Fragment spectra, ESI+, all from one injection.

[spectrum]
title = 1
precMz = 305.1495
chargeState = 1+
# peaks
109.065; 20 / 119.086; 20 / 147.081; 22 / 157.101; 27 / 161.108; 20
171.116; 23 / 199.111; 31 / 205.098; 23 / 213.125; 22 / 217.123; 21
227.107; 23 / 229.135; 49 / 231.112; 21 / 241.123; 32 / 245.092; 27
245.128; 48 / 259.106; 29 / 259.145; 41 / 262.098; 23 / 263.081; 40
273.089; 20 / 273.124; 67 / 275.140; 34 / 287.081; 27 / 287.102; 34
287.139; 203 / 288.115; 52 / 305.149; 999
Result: Composition C16H21N2O4+; not identified further. tR 4.5 min.

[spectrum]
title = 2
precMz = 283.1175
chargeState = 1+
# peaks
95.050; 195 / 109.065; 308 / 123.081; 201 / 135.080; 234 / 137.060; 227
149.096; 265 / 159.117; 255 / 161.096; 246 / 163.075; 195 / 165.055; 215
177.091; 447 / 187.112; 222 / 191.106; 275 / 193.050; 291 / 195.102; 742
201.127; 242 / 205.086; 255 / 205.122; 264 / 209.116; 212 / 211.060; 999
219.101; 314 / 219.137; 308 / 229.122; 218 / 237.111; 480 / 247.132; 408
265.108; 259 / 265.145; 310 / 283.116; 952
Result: Composition C14H19O6+; not identified further. tR 4.5 min.
Structure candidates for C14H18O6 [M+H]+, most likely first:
  CC1CCC2C(=O)C(=O)OC3OC4(C)CCC1C32OO4, p=0.10
  not listed, p=0.90

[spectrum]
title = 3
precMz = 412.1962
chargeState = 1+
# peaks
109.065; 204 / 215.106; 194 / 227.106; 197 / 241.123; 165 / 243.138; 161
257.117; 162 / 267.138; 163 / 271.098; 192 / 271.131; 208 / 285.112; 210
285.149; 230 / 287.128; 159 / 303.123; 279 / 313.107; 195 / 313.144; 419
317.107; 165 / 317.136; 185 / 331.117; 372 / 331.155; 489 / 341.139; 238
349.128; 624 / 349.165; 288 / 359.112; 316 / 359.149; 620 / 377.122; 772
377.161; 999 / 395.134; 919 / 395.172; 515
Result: Likely formula C20H26O8 ([M+NH4]+, ion C20H30NO8+). tR 4.5 min.

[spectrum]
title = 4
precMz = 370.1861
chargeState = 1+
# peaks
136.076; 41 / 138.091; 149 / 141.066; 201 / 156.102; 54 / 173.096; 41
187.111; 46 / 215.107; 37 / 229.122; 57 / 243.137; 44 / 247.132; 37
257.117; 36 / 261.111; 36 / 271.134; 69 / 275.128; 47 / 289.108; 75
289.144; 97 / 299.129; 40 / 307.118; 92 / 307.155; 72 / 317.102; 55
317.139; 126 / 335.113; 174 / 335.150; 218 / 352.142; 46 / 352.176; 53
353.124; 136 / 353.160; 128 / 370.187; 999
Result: Peaks explained: 353.160 C18H25O7+, 335.150 C18H23O6+, 317.139 C18H21O5+, 289.144 C17H21O4+. Composition C18H28NO7+; not identified further. tR 4.5 min.

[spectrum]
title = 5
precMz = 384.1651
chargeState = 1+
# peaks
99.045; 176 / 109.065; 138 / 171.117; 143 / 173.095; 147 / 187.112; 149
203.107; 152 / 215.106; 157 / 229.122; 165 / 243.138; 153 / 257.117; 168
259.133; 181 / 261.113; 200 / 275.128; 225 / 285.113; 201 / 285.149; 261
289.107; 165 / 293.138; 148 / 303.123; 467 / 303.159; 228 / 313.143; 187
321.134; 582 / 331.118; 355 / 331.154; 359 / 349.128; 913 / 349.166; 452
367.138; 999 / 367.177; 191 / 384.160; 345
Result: Likely formula C18H22O8 ([M+NH4]+, ion C18H26NO8+). tR 4.5 min.

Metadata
Source given for the study: environmental samples
MS platform: Q Exactive
Preparation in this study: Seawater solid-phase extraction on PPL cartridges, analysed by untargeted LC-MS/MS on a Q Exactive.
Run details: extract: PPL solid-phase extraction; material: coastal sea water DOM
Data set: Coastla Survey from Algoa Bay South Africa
